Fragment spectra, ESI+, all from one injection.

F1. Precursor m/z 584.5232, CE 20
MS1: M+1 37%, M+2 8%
311.2572 / 100 <C19H35O3+>; 313.2750 / 83 <C19H37O3+>; 549.4839 / 81; 313.2622 / 31; 314.2769 / 24; 550.4901 / 23; 312.2679 / 19 <C22H34N+>; 109.1002 / 9 <C8H13+>; 135.1170 / 7 <C10H15+>; 551.4894 / 7; 121.0997 / 7; 354.8317 / 6; 107.0849 / 5 <C8H11+>; 312.2474 / 4; 257.2410 / 4; 315.2871 / 4
Annotation: Composition C35H70NO5+; not identified further. (p = 0.99). It comes off at 5.0 min.

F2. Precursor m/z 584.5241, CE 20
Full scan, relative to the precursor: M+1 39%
313.2728 / 100 <C19H37O3+>; 311.2560 / 91; 549.4857 / 48 <C35H65O4+ (loss of H2O + NH3)>; 314.2736 / 27; 550.4886 / 25; 312.2586 / 17; 121.0980 / 11; 109.1030 / 8; 219.2058 / 6; 311.1342 / 5; 135.1179 / 5 <C10H15+>; 239.2402 / 4
Annotation: diacylglycerol; DG 16:0_16:1; C35H66O5; [M+NH4]+. It comes off at 5.0 min.

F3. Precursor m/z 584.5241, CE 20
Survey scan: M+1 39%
313.2742 / 100 <C19H37O3+>; 311.2580 / 87 <C19H35O3+>; 549.4917 / 70; 312.2616 / 16; 314.2800 / 14; 550.4968 / 11; 109.1002 / 11 <C8H13+>; 550.4695 / 10; 551.5074 / 9; 135.1187 / 7; 123.1167 / 7 <C9H15+>; 239.2371 / 7 <C16H31O+>; 121.1054 / 6; 111.1182 / 5; 314.2085 / 5; 237.2216 / 4 <C16H29O+>; 149.1314 / 4
Annotation: [M+NH4]+ of DG 16:0_16:1, C35H66O5 (rule-based lipid annotation). It comes off at 5.0 min.

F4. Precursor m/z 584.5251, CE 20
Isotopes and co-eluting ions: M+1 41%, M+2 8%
311.2570 / 100 <C19H35O3+>; 313.2709 / 97; 549.4901 / 67 <C35H65O4+ (loss of H2O + NH3)>; 550.4822 / 23 <C34H64NO4+ (loss of CH6O)>; 314.2809 / 18; 312.2586 / 18; 239.2348 / 11; 121.1007 / 5 <C9H13+>; 237.2225 / 5 <C16H29O+>; 109.1022 / 4 <C8H13+>; 584.5164 / 4
Annotation: Composition C35H70NO5+; not identified further. (p = 0.99). It comes off at 5.1 min.

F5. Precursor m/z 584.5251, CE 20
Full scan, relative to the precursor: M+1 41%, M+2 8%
313.2729 / 100 <C19H37O3+>; 311.2578 / 81 <C19H35O3+>; 549.4891 / 74 <C35H65O4+ (loss of H2O + NH3)>; 550.4944 / 23; 314.2748 / 14; 135.1136 / 12; 237.2164 / 10; 312.2636 / 10; 314.2614 / 9; 219.2157 / 8; 137.1348 / 7; 109.1028 / 6; 121.1050 / 5; 312.2492 / 5; 552.4719 / 4; 114.1017 / 4
Annotation: Level 3: DG 16:0_16:1 | C35H66O5 | [M+NH4]+. It comes off at 5.1 min.

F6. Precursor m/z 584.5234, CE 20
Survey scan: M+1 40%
311.2601 / 100; 549.4882 / 99 <C35H65O4+ (loss of H2O + NH3)>; 313.2769 / 83 <C22H35N+•>; 550.4927 / 38; 313.2636 / 37; 312.2630 / 22; 314.2745 / 20; 135.1191 / 16; 149.1371 / 9; 239.2351 / 8; 109.0994 / 7; 312.2439 / 7; 111.1177 / 7 <C8H15+>; 203.1952 / 6; 123.1147 / 6; 311.2298 / 5; 121.1003 / 5 <C9H13+>; 551.5253 / 5; 311.1596 / 5; 137.1312 / 5; 123.1211 / 4; 219.2199 / 4
Annotation: Composition C35H70NO5+; not identified further. (p = 0.99). It comes off at 5.1 min.

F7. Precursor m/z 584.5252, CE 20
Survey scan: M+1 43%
313.2721 / 100 <C19H37O3+>; 549.4857 / 73 <C35H65O4+ (loss of H2O + NH3)>; 315.2668 / 67 <C22H35O+>; 311.2616 / 67 <C22H33N+•>; 314.2778 / 31; 550.4770 / 28; 549.5115 / 27; 550.5009 / 27; 121.0968 / 22; 312.2549 / 14 <C18H34NO3+>; 121.1035 / 11; 551.4937 / 11; 109.1017 / 10 <C8H13+>; 135.1259 / 9; 218.0154 / 8; 237.2352 / 7; 239.2256 / 7; 313.3470 / 6 <C21H45O+>; 123.1155 / 5; 475.4195 / 5; 135.1161 / 5 <C10H15+>; 165.1642 / 5 <C12H21+>; 193.2263 / 5
Annotation: Composition C35H70NO5+; not identified further. (p = 0.97). It comes off at 5.1 min.

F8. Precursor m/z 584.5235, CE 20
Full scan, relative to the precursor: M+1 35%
549.4854 / 100 <C35H65O4+ (loss of H2O + NH3)>; 312.2538 / 42 <C18H34NO3+>; 311.2613 / 40 <C22H33N+•>; 550.4794 / 33; 313.2711 / 28; 109.1012 / 14 <C8H13+>; 483.9734 / 12; 121.0978 / 9; 240.2479 / 8; 523.9791 / 6; 313.8965 / 5; 314.2718 / 5; 109.0670 / 4; 149.1239 / 4; 237.1679 / 4; 527.1638 / 4
Annotation: Composition C35H70NO5+; not identified further. (p = 1.00). It comes off at 5.1 min.

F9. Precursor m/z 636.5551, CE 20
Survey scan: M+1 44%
339.2893 / 100 <C21H39O3+>; 337.2731 / 81 <C21H37O3+>; 601.5229 / 47 <C39H69O4+ (loss of H2O + NH3)>; 340.2927 / 26; 602.5232 / 21 <C39H70O4+•>; 338.2788 / 18; 338.2617 / 14 <C24H34O+•>; 109.1025 / 8; 603.5400 / 4; 263.2388 / 4; 121.0983 / 4; 245.2249 / 4 <C18H29+>; 133.1002 / 4 <C10H13+>; 135.1140 / 4
Annotation: Head-group and chain ions give diacylglycerol: DG 18:1_18:2, C39H70O5, [M+NH4]+. It comes off at 5.2 min.

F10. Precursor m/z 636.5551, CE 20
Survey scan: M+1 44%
339.2882 / 100 <C21H39O3+>; 337.2720 / 91 <C21H37O3+>; 601.5199 / 53 <C39H69O4+ (loss of H2O + NH3)>; 602.5267 / 26 <C39H70O4+•>; 338.2751 / 22; 340.2878 / 15; 109.1007 / 10 <C8H13+>; 340.3026 / 8; 263.2339 / 8; 121.1018 / 7 <C9H13+>; 135.1172 / 7 <C10H15+>; 619.5284 / 5 <C39H71O5+ (loss of NH3)>; 133.1039 / 5; 123.1154 / 4; 603.5300 / 4; 341.2924 / 4; 245.2241 / 4
Annotation: Fragments are those of a diacylglycerol. Mass fits DG 18:1_18:2, C39H70O5, as [M+NH4]+. It comes off at 5.2 min.

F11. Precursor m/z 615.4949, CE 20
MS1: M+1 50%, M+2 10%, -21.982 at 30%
615.4926 / 100 <C37H68NaO5+ (precursor)>; 233.1154 / 18 <C12H18NaO3+>; 578.4901 / 8; 175.1489 / 4 <C13H19+>; 147.1399 / 3; 111.0876 / 3; 147.1105 / 3; 109.1064 / 2; 361.3487 / 2 <C25H45O+>; 339.3022 / 2; 545.3558 / 2; 335.2274 / 2; 580.4037 / 2; 303.2247 / 2; 359.2697 / 2
Annotation: Ion formula probably C37H68NaO5+. It comes off at 5.2 min.

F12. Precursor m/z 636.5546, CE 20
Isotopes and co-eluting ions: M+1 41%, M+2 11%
339.2874 / 100 <C21H39O3+>; 337.2725 / 90 <C21H37O3+>; 601.5154 / 66 <C39H69O4+ (loss of H2O + NH3)>; 340.2864 / 26 <C20H38NO3+>; 602.5245 / 26 <C39H70O4+•>; 338.2754 / 21; 109.1019 / 11 <C8H13+>; 121.1009 / 9 <C9H13+>; 123.1178 / 7 <C9H15+>; 137.1313 / 6; 263.2357 / 6 <C18H31O+>; 245.2247 / 6; 149.1323 / 5 <C11H17+>; 163.1497 / 5; 135.1187 / 5; 603.5284 / 5; 265.2516 / 5 <C18H33O+>; 341.2948 / 5
Annotation: Composition C39H74NO5+; not identified further. (p = 1.00). It comes off at 5.2 min.

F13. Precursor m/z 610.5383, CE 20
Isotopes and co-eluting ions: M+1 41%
313.2742 / 100 <C19H37O3+>; 337.2724 / 83 <C21H37O3+>; 575.5025 / 70 <C37H67O4+ (loss of H2O + NH3)>; 576.5026 / 25; 314.2776 / 19; 109.1022 / 13 <C8H13+>; 338.2823 / 11; 338.2667 / 10; 123.1172 / 7 <C9H15+>; 311.2556 / 6; 109.0892 / 5; 245.2002 / 5; 263.2378 / 4 <C18H31O+>
Annotation: Lipid: DG 16:0_18:2 (C37H68O5, [M+NH4]+). It comes off at 5.2 min.

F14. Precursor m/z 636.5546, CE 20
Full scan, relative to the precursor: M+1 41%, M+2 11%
339.2870 / 100; 337.2729 / 89 <C21H37O3+>; 601.5182 / 56 <C39H69O4+ (loss of H2O + NH3)>; 602.5255 / 26 <C39H70O4+•>; 340.2921 / 23; 338.2789 / 21; 109.1022 / 10 <C8H13+>; 121.1004 / 8 <C9H13+>; 135.1180 / 7; 263.2358 / 6 <C18H31O+>; 603.5269 / 6; 245.2258 / 6 <C18H29+>; 619.5278 / 5 <C39H71O5+ (loss of NH3)>; 341.2968 / 5; 123.1164 / 5 <C9H15+>; 107.0841 / 4; 265.2533 / 4 <C18H33O+>
Annotation: [M+NH4]+ of DG 18:1_18:2, C39H70O5 (rule-based lipid annotation). It comes off at 5.2 min.

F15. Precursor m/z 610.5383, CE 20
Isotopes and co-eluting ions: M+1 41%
313.2713 / 100; 575.5038 / 85 <C37H67O4+ (loss of H2O + NH3)>; 337.2741 / 83 <C21H37O3+>; 576.5084 / 26; 314.2747 / 22; 338.2696 / 14 <C20H36NO3+>; 576.4869 / 10; 109.1020 / 10 <C8H13+>; 263.2336 / 10; 137.1367 / 8; 339.2857 / 8; 107.0896 / 7; 281.0369 / 6; 135.1166 / 5 <C10H15+>; 577.5138 / 5; 123.1176 / 4 <C9H15+>; 166.1574 / 4; 245.2194 / 4; 311.2571 / 4 <C19H35O3+>
Annotation: [M+NH4]+ of DG 16:0_18:2, C37H68O5 (rule-based lipid annotation). It comes off at 5.2 min.

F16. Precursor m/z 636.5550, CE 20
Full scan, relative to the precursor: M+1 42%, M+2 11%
339.2877 / 100 <C21H39O3+>; 337.2723 / 89 <C21H37O3+>; 601.5200 / 51 <C39H69O4+ (loss of H2O + NH3)>; 340.2893 / 24; 602.5172 / 24 <C38H68NO4+ (loss of CH6O)>; 338.2737 / 21; 109.1009 / 11 <C8H13+>; 121.1003 / 8 <C9H13+>; 123.1166 / 7 <C9H15+>; 263.2365 / 6 <C18H31O+>; 135.1171 / 6 <C10H15+>; 619.5269 / 5 <C39H71O5+ (loss of NH3)>; 149.1324 / 4 <C11H17+>; 107.0854 / 4 <C8H11+>
Annotation: Composition C39H74NO5+; not identified further. (p = 1.00). It comes off at 5.2 min.

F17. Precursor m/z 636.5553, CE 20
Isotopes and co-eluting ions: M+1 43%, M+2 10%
339.2876 / 100 <C21H39O3+>; 337.2726 / 86 <C21H37O3+>; 601.5181 / 52 <C39H69O4+ (loss of H2O + NH3)>; 340.2898 / 22; 602.5231 / 20; 338.2765 / 18; 109.1000 / 9; 121.1005 / 8 <C9H13+>; 619.5297 / 6 <C39H71O5+ (loss of NH3)>; 135.1171 / 6 <C10H15+>; 263.2357 / 6 <C18H31O+>; 149.1310 / 6; 603.5262 / 5; 123.1173 / 5 <C9H15+>; 340.3119 / 4
Annotation: Level 3: DG 18:1_18:2 | C39H70O5 | [M+NH4]+. It comes off at 5.3 min.

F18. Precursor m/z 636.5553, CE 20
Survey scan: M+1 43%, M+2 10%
339.2885 / 100 <C21H39O3+>; 337.2721 / 95 <C21H37O3+>; 601.5168 / 60 <C39H69O4+ (loss of H2O + NH3)>; 340.2898 / 24; 602.5206 / 23; 338.2757 / 21; 109.1002 / 9 <C8H13+>; 121.1016 / 8 <C9H13+>; 111.1184 / 6; 263.2382 / 6 <C18H31O+>; 135.1171 / 5 <C10H15+>; 265.2522 / 5 <C18H33O+>; 123.1165 / 5 <C9H15+>; 603.5294 / 5; 107.0850 / 4 <C8H11+>; 341.2963 / 4
Annotation: Head-group and chain ions give diacylglycerol: DG 18:1_18:2, C39H70O5, [M+NH4]+. It comes off at 5.3 min.

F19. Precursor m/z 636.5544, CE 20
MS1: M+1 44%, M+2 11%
339.2885 / 100 <C21H39O3+>; 337.2716 / 88 <C21H37O3+>; 601.5182 / 63 <C39H69O4+ (loss of H2O + NH3)>; 602.5258 / 26 <C39H70O4+•>; 340.2895 / 21; 338.2761 / 17; 263.2330 / 9; 109.1006 / 9 <C8H13+>; 121.1019 / 9 <C9H13+>; 135.1147 / 6; 123.1160 / 5 <C9H15+>; 149.1328 / 5 <C11H17+>; 107.0847 / 4 <C8H11+>
Annotation: [M+NH4]+ of DG 18:1_18:2, C39H70O5 (rule-based lipid annotation). It comes off at 5.3 min.

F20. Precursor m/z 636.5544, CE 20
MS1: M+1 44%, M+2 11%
339.2870 / 100; 601.5174 / 93 <C39H69O4+ (loss of H2O + NH3)>; 337.2726 / 90 <C21H37O3+>; 602.5214 / 41; 340.2898 / 23; 338.2729 / 19; 109.1023 / 16; 121.0990 / 9; 603.5179 / 9; 619.5112 / 8; 175.1417 / 7; 149.1330 / 7 <C11H17+>; 263.2341 / 6; 107.0840 / 5; 341.2939 / 4; 245.2254 / 4 <C18H29+>; 527.4466 / 4; 265.2561 / 4
Annotation: Head-group and chain ions give diacylglycerol: DG 18:1_18:2, C39H70O5, [M+NH4]+. It comes off at 5.3 min.

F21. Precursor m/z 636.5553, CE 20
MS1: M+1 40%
601.5177 / 100 <C39H69O4+ (loss of H2O + NH3)>; 339.2899 / 95 <C21H39O3+>; 337.2724 / 71 <C21H37O3+>; 602.5270 / 43 <C39H70O4+•>; 338.2746 / 19; 135.1151 / 17; 603.5176 / 17; 340.3015 / 16 <C24H38N+>; 340.2841 / 15 <C20H38NO3+>; 109.1060 / 13; 335.2462 / 10 <C20H33NO3+•>; 247.2463 / 10; 341.3076 / 10; 175.1539 / 10; 121.1023 / 7; 263.2283 / 7; 161.1379 / 7; 147.1178 / 6 <C11H15+>; 619.5266 / 6 <C39H71O5+ (loss of NH3)>; 107.0821 / 6; 137.1337 / 6; 245.2294 / 6; 265.2480 / 5; 177.1698 / 5; 175.1396 / 5; 108.0800 / 4 <C7H10N+>
Annotation: Fragments are those of a diacylglycerol. Mass fits DG 18:1_18:2, C39H70O5, as [M+NH4]+. Double-bond positions are not determined. It comes off at 5.4 min.

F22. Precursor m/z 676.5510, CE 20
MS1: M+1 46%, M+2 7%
379.2832 / 100 <C23H39O4+>; 380.2911 / 21 <C23H40O4+•>; 377.2616 / 13; 381.2980 / 12 <C23H41O4+>; 599.5013 / 12 <C39H67O4+ (loss of C2H7NO2)>; 600.5041 / 11; 555.2038 / 9; 261.2240 / 8; 109.1010 / 6 <C8H13+>; 123.1180 / 5; 145.0988 / 5; 659.5128 / 4; 135.1173 / 4 <C10H15+>; 133.1016 / 4 <C10H13+>; 121.1032 / 4
Annotation: Ion formula probably C41H74NO6+. It comes off at 5.4 min.

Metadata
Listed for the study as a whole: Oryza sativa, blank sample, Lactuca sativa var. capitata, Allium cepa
MS platform: Waters Xevo G2 Q-Tof
This injection: organism: Persea americana; tissue: pericarp
Study: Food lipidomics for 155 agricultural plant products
